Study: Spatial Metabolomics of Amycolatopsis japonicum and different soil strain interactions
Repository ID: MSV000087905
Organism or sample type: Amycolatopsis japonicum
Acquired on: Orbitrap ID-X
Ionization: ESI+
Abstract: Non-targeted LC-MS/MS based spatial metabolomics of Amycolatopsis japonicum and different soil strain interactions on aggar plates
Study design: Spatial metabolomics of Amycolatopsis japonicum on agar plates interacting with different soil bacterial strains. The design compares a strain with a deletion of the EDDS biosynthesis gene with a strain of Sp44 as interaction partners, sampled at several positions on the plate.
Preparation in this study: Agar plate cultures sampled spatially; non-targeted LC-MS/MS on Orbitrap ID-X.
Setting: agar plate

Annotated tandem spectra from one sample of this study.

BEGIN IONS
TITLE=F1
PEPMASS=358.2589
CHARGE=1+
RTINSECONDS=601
81.0696 48 C6H9+
84.0442 755 C4H6NO+
95.0853 67 C7H11+
102.0547 289 C4H8NO2+
130.0498 999 C5H8NO3+
148.0604 768 C5H10NO4+
END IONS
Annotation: [M+H]+ of C19H35NO5; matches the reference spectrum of CCCCCCCCCCCCCC(=O)NC(CCC(=O)O)C(=O)O. The spectrum does not place double bonds or branches.

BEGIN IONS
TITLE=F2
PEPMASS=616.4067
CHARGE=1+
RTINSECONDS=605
121.1013 166 C9H13+
125.0962 427 C8H13O+
143.0705 237 C7H11O3+
167.1069 365 C10H15O2+
181.1225 999 C11H17O2+
185.1175 230 C10H17O3+
195.1382 357 C12H19O2+
199.1331 480 C11H19O3+
213.1490 324 C12H21O3+
397.2592 150 C22H37O6+
END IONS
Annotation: Ion C32H58NO10+, likely [M+NH4]+ of C32H54O10; structure open.

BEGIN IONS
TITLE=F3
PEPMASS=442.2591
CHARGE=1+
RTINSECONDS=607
89.0594 116
119.0854 999 C9H11+
133.0859 59
135.0802 116 C9H11O+
END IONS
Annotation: Ion formula probably C26H36NO5+.

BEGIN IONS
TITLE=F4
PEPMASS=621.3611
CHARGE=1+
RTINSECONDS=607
207.0993 60 C10H16NaO3+
221.1150 190 C11H18NaO3+
225.1099 336 C10H18NaO4+
239.1254 327 C11H20NaO4+
313.2736 24 C19H37O3+
405.2251 273 C21H34NaO6+
419.2406 204 C22H36NaO6+
423.2356 488 C21H36NaO7+
437.2510 200 C22H38NaO7+
621.3600 999 C32H54NaO10+ precursor
END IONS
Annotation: Ion C32H54NaO10+, likely [M+Na]+ of C32H54O10; structure open. Class: Carboxylic acids and derivatives.

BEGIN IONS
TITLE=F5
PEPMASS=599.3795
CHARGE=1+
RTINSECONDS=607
81.0696 126 C6H9+
107.0853 155 C8H11+
121.1010 157 C9H13+
125.0595 125 C7H9O2+
125.0959 524 C8H13O+
143.0702 206 C7H11O3+
167.1066 402 C10H15O2+
181.1222 999 C11H17O2+
185.1172 171 C10H17O3+
199.1326 367 C11H19O3+
END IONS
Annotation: Ion C32H55O10+, likely [M+H]+ of C32H54O10; structure open. Class: Carboxylic acids and derivatives.

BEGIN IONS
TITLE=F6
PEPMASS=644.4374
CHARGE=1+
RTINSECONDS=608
89.0595 999
125.0960 160 C8H13O+
133.0859 591
143.0703 78 C7H11O3+
167.1068 154 C10H15O2+
177.1124 129
181.1225 370 C11H17O2+
185.1173 75 C10H17O3+
199.1329 195 C11H19O3+
459.2821 254 C23H41NO8+•
END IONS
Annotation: Composition C34H62NO10+; not identified further.

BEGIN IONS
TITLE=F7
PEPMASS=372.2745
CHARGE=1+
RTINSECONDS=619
69.0696 49 C5H9+
81.0696 59 C6H9+
84.0441 655 C4H6NO+
95.0852 81 C7H11+
102.0546 288 C4H8NO2+
130.0496 999 C5H8NO3+
148.0602 831 C5H10NO4+
END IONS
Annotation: Ion C20H38NO5+, likely [M+H]+ of C20H37NO5; structure open.
Chance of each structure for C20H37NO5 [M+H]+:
  2-(pentadecanoylamino)pentanedioic acid, CCCCCCCCCCCCCCC(=O)NC(CCC(=O)O)C(=O)O (in silico): 0.10
  other: 0.90

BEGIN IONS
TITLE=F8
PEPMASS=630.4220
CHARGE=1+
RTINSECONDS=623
89.0597 241 C4H9O2+
107.0856 120 C8H11+
125.0962 421 C8H13O+
133.0861 147 C6H13O3+
143.0706 205 C7H11O3+
167.1070 187 C10H15O2+
181.1227 999 C11H17O2+
195.1382 269 C12H19O2+
199.1331 573 C11H19O3+
213.1490 530 C12H21O3+
END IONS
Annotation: Ion C33H60NO10+, likely [M+NH4]+ of C33H56O10; structure open.

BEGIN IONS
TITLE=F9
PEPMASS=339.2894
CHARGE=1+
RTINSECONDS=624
67.0541 483 C5H7+
69.0697 999 C5H9+
81.0698 736 C6H9+
83.0855 677 C6H11+
95.0855 813 C7H11+
97.1010 389 C7H13+
107.0856 261 C8H11+
109.1012 309 C8H13+
121.1014 258 C9H13+
339.2909 569 C21H39O3+ precursor
END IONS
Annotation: Composition C21H39O3+; not identified further.

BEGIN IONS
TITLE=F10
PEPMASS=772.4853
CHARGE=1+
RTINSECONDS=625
93.0698 126 C7H9+
111.0803 194 C7H11O+
121.1011 263 C9H13+
125.0596 101 C7H9O2+
143.0703 271 C7H11O3+
167.1068 999 C10H15O2+
185.1172 527 C10H17O3+
369.2267 506 C20H33O6+
387.2374 136 C20H35O7+
553.3357 76 C30H49O9+
END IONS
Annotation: Ion C40H70NO13+, likely [M+NH4]+ of C40H66O13; structure open.
Chance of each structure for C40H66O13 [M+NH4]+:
  CC(O)CC1CCC(C(C)C(=O)OC(C)CC2CCC(C(C)C(=O)OC(C)CC3CCC(C(C)C(=O)OC(C)CC4CCC(C(C)C(=O)O)O4)O3)O2)O1 (in silico): 0.19
  other: 0.81

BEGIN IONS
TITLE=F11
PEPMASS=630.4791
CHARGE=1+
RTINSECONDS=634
85.1010 66 C6H13+
87.0439 80 C4H7O2+
89.0595 999 C4H9O2+
117.0909 47 C6H13O2+
133.0859 503 C6H13O3+
177.1123 129 C8H17O4+
459.2817 70
END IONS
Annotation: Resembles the [M+NH4]+ spectrum of Polidocanol (CCCCCCCCCCCCOCCOCCOCCOCCOCCOCCOCCOCCOCCO, m/z 600.4681); the precursor differs by +CH2O. So [M+NH4]+ of C31H64O11. The formula is firmer than the structure.

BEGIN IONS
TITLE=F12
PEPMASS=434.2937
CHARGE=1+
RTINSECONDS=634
89.0053 216 C3H5OS+
120.0112 492 C3H6NO2S+
122.0268 435 C3H8NO2S+
132.0477 166 C5H10NOS+
160.0425 216 C6H10NO2S+
178.0530 164 C6H12NO3S+
179.0375 999 C6H11O4S+
196.0638 748 C6H14NO4S+
326.2697 265 C19H36NO3+
358.2418 193 C19H36NO3S+ (loss of C3H8O2)
END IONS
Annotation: Ion C22H44NO5S+, likely [M+H]+ of C22H43NO5S; structure open.
Chance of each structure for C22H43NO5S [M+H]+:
  CCCCCCCCCCCCCCCC(=O)NC(CSCC(O)CO)C(=O)O: 0.50
  CCCCCCCCCCCCCCCC(=O)NC(CSC(CO)CO)C(=O)O: 0.09
  other: 0.41

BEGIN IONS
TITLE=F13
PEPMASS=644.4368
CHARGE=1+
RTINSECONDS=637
87.0440 82 C4H7O2+
89.0596 999
125.0961 97 C8H13O+
133.0859 632
177.1123 137
181.1225 222 C11H17O2+
195.1379 136 C12H19O2+
199.1328 132 C11H19O3+
213.1487 320 C12H21O3+
459.2794 263
END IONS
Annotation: Ion C34H62NO10+, likely [M+NH4]+ of C34H58O10; structure open. Class: Carboxylic acids and derivatives.

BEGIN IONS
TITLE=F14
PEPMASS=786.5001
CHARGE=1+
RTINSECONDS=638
93.0698 137 C7H9+
111.0804 196 C7H11O+
121.1011 277 C9H13+
143.0703 242 C7H11O3+ (piece *C1CCC(C(C)C(=O)O)O1)
167.1067 999 C10H15O2+
181.1224 192 C11H17O2+
185.1173 531 C10H17O3+ (piece *C(C)CC1CCC(C(C)C(=O)O)O1)
199.1326 115 C11H19O3+ (piece *C(=O)C(C)C1CCC(CC(O)CC)O1)
369.2267 488 C20H33O6+ (piece *C(C)CC1CCC(C(C)C(=O)OC(C)CC2CCC(C(C)C(=O)O)O2)O1)
401.2534 101 C21H37O7+
END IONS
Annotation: C41H68O13, [M+NH4]+, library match (level 2). SMILES C1(C(C)C(=O)OC(C)CC2CCC(C(C)C(=O)OC(C)CC3CCC(C(C)C(=O)OC(C)CC4CCC(C(C)C(=O)O)O4)O3)O2)CCC(CC(O)CC)O1

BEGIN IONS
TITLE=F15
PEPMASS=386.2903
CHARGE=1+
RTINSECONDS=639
81.0697 61 C6H9+
83.0854 41 C6H11+
84.0442 585 C4H6NO+
95.0852 73 C7H11+
102.0548 278 C4H8NO2+
130.0498 999 C5H8NO3+
148.0604 794 C5H10NO4+
END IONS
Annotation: [M+H]+ of C21H39NO5; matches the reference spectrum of CCCCCCCCCCCCCCCC(=O)NC(CCC(=O)O)C(=O)O. Chain, branch and double-bond positions are not determined.

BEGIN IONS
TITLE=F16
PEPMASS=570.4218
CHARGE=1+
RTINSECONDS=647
87.0439 55 C4H7O2+
89.0595 999 C4H9O2+
133.0858 645 C6H13O3+
177.1122 144 C8H17O4+
283.1753 43 C12H27O7+
371.2271 425 C16H35O9+
END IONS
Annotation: Ion C28H60NO10+, likely [M+NH4]+ of C28H56O10; structure open.

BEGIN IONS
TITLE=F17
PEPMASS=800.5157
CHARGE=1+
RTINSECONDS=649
111.0804 138 C7H11O+
121.1011 182 C9H13+
125.0960 287 C8H13O+
143.0703 244 C7H11O3+
167.1066 678 C10H15O2+
181.1222 999 C11H17O2+
185.1172 350 C10H17O3+
199.1326 512 C11H19O3+
383.2423 501 C21H35O6+
401.2529 239 C21H37O7+
END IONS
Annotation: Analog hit: Dinactin | CCC1CC2CCC(O2)C(C)C(=O)OC(C)CC2CCC(O2)C(C)C(=O)OC(CC)CC2CCC(O2)C(C)C(=O)OC(C)CC2CCC(O2)C(C)C(=O)O1 | [M+NH4]+ | delta +18.0106 | +H2O. Ion formula C42H74NO13+. Treat the relationship as a lead only.

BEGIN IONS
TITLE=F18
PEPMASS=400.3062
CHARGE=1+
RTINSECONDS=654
73.0281 95
81.0697 63 C6H9+
83.0852 58 C6H11+
84.0442 517 C4H6NO+
95.0854 65 C7H11+
97.1009 46 C7H13+
102.0548 259 C4H8NO2+
130.0499 999 C5H8NO3+
148.0604 860 C5H10NO4+
END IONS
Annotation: C22H41NO5, [M+H]+, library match (level 2). SMILES CCCCCCCCCCCCCCCCC(=O)NC(CCC(=O)O)C(=O)O Chain, branch and double-bond positions are not determined.

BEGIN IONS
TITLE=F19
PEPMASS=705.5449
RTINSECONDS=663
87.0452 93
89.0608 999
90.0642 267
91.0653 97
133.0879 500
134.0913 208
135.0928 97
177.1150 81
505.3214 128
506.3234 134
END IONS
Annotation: Unassigned.

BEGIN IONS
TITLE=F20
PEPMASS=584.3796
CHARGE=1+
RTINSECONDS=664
89.0596 338
93.0698 211 C7H9+
111.0804 253 C7H11O+
121.1012 325 C9H13+
133.0860 217
143.0704 241 C7H11O3+
167.1068 999 C10H15O2+
181.1224 420 C11H17O2+
185.1173 450 C10H17O3+
369.2270 190 C20H33O6+
END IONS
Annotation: Composition C31H54NO9+; not identified further. Class: Macrolides and analogues.

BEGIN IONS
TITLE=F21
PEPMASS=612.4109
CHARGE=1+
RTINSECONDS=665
89.0594 185
93.0696 184 C7H9+
111.0802 258 C7H11O+
121.1010 298 C9H13+
143.0702 234 C7H11O3+
167.1067 999 C10H15O2+
181.1223 436 C11H17O2+
185.1172 502 C10H17O3+
199.1326 192 C11H19O3+
369.2277 189 C20H33O6+
END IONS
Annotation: Ion C33H58NO9+, likely [M+NH4]+ of C33H54O9; structure open.

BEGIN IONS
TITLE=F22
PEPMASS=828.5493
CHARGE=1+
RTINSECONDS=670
107.0855 92 C8H11+
125.0961 272 C8H13O+
143.0703 135 C7H11O3+
167.1069 115 C10H15O2+
181.1224 999 C11H17O2+
195.1378 194 C12H19O2+
199.1328 596 C11H19O3+
213.1488 203 C12H21O3+
397.2587 215 C22H37O6+
415.2690 143 C22H39O7+
END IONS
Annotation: Ion C44H78NO13+, likely [M+NH4]+ of C44H74O13; structure open. Class: Carboxylic acids and derivatives.

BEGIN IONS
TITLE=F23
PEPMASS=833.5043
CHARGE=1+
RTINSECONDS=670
226.1748 51
239.1258 302 C11H20NaO4+
419.2414 186
433.2541 57 C23H38NaO6+
437.2524 336
451.2659 117 C23H40NaO7+
617.3672 100
635.3736 191 C33H56NaO10+
765.5296 69
833.5032 999 C44H74NaO13+ precursor
END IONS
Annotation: Ion C44H74NaO13+, likely [M+Na]+ of C44H74O13; structure open. Class: Carboxylic acids and derivatives. Another ion of the same compound would help confirm this.

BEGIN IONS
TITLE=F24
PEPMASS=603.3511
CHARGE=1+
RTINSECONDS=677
207.0993 74 C10H16NaO3+
221.1152 162 C11H18NaO3+
405.2252 368 C21H34NaO6+
419.2408 149 C22H36NaO6+
603.3501 999 C32H52NaO9+ precursor
END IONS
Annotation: Formula C32H52O9, ion [M+Na]+. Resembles ADC toxin 1 (CCC1CC2CCC(O2)C(C)C(=O)OC(CC)CC2CCC(O2)C(C)C(=O)OC(C)CC2CCC(O2)C(C)C(=O)O1) but not peak for peak; possibly an isomer.

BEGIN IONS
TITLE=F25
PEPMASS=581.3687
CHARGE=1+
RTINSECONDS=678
93.0696 207 C7H9+
111.0803 240 C7H11O+
121.1009 270 C9H13+
125.0958 614 C8H13O+
143.0702 224 C7H11O3+
167.1067 593 C10H15O2+
181.1223 999 C11H17O2+
185.1173 212 C10H17O3+
199.1327 414 C11H19O3+
581.3658 479 C32H53O9+ precursor
END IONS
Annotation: Ion C32H53O9+, likely [M+H]+ of C32H52O9; structure open.
Chance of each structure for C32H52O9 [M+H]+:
  ADC toxin 1, CCC1CC2CCC(O2)C(C)C(=O)OC(CC)CC2CCC(O2)C(C)C(=O)OC(C)CC2CCC(O2)C(C)C(=O)O1: 0.30
  other: 0.70

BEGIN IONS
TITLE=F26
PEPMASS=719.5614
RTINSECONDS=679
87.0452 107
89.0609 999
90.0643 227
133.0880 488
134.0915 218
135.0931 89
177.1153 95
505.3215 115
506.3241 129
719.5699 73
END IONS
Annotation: No annotation.

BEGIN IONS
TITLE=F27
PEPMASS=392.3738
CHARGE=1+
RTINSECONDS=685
87.0440 57 C4H7O2+
89.0595 999
90.0630 203
133.0859 292
134.0892 103
151.0965 306 C6H15O4+
195.1228 279
196.1258 149
END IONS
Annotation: Ion C22H50NO4+, likely [M+NH4]+ of C22H46O4; structure open.
Chance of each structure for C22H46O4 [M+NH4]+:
  2-[2-(2-hexadecoxyethoxy)ethoxy]ethanol, CCCCCCCCCCCCCCCCOCCOCCOCCO: 0.50
  other: 0.50

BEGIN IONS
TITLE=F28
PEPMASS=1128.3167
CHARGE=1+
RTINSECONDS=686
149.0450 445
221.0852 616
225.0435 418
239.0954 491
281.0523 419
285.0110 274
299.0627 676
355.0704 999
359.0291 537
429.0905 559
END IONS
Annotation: Unknown.

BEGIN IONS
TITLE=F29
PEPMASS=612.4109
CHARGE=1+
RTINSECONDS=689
81.0697 118 C6H9+
97.1010 74 C7H13+
107.0854 128 C8H11+
125.0960 344 C8H13O+
135.1167 62 C10H15+
143.0702 92 C7H11O3+
163.1116 54 C11H15O+
181.1222 999 C11H17O2+
199.1326 462 C11H19O3+
397.2584 103 C22H37O6+
END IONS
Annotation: Ion C33H58NO9+, likely [M+NH4]+ of C33H54O9; structure open.

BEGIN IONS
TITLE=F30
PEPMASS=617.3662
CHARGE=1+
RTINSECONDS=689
89.0595 37
221.1149 332 C11H18NaO3+
235.1305 30 C12H20NaO3+
405.2249 51 C21H34NaO6+
419.2405 609 C22H36NaO6+
433.2562 26 C23H38NaO6+
617.3654 999 C33H54NaO9+ precursor
END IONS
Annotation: Ion C33H54NaO9+, likely [M+Na]+ of C33H54O9; structure open.

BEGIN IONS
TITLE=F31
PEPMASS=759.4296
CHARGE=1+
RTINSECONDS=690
207.0989 84 C10H16NaO3+
320.9144 15
391.2094 373 C20H32NaO6+
575.3191 170
759.4284 999 C40H64NaO12+ precursor
END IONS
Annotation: Composition C40H64NaO12+; not identified further.

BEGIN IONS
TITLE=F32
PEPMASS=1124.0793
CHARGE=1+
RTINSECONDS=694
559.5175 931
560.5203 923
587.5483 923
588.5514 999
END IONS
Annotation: No annotation.

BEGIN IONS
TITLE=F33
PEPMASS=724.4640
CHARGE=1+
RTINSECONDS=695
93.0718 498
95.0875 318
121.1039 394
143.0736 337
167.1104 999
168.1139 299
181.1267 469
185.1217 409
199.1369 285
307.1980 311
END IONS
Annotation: No confident match or formula.

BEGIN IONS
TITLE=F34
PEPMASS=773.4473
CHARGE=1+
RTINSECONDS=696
85.9349 13
85.9417 11
207.0991 72 C10H16NaO3+
221.1151 32 C11H18NaO3+
391.2095 197 C20H32NaO6+
405.2251 173 C21H34NaO6+
575.3188 69
589.3348 119
773.4432 999 C41H66NaO12+ precursor
END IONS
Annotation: Monactin, C41H66O12, [M+Na]+, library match (level 2). SMILES CCC1CC2CCC(O2)C(C)C(=O)OC(C)CC2CCC(O2)C(C)C(=O)OC(C)CC2CCC(O2)C(C)C(=O)OC(C)CC2CCC(O2)C(C)C(=O)O1

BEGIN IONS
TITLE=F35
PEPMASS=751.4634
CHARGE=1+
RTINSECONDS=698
93.0697 165 C7H9+
111.0802 240 C7H11O+
121.1010 309 C9H13+
125.0595 125 C7H9O2+
125.0959 128 C8H13O+
143.0702 218 C7H11O3+
167.1066 999 C10H15O2+
181.1223 266 C11H17O2+
185.1172 410 C10H17O3+
369.2270 192 C20H33O6+
END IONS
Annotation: Putatively Monactin (C41H66O12, [M+H]+): C1C(C)OC(=O)C(C)C2CCC(CC(C)OC(=O)C(C)C3CCC(CC(C)OC(=O)C(C)C4CCC(CC(CC)OC(=O)C(C)C5CCC1O5)O4)O3)O2

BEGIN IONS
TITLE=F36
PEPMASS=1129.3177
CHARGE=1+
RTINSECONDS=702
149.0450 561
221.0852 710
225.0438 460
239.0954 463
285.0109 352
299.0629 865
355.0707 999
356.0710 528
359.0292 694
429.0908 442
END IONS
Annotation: Unassigned.

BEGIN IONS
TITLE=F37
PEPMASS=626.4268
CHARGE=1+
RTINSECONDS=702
87.0438 150 C4H7O2+
89.0595 269
107.0854 155 C8H11+
125.0959 453 C8H13O+
133.0859 194
143.0703 170 C7H11O3+
181.1225 999 C11H17O2+
195.1380 433 C12H19O2+
199.1329 587 C11H19O3+
213.1489 523 C12H21O3+
END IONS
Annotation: Ion C34H60NO9+, likely [M+NH4]+ of C34H56O9; structure open.
Chance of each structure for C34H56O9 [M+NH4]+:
  CCC1CC2CCC(O2)C(C)C(=O)OC(C(C)C)CC2CCC(O2)C(C)C(=O)OC(CC)CC2CCC(O2)C(C)C(=O)O1 (in silico): 0.07
  CCC1CC2CCC(O2)C(CC)C(=O)OC(CC)CC2CCC(O2)C(C)C(=O)OC(CC)CC2CCC(O2)C(C)C(=O)O1 (in silico): 0.03
  other: 0.90

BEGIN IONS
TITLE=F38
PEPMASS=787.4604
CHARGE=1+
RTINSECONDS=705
207.0988 226 C10H16NaO3+
221.1147 292 C11H18NaO3+
222.1181 131
405.2252 727 C21H34NaO6+
406.2285 999 C30H30O+•
407.2310 718
590.3389 254
591.3416 438
604.3541 147
605.3571 350
END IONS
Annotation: Composition C42H68NaO12+; not identified further. Class: Macrolides and analogues.
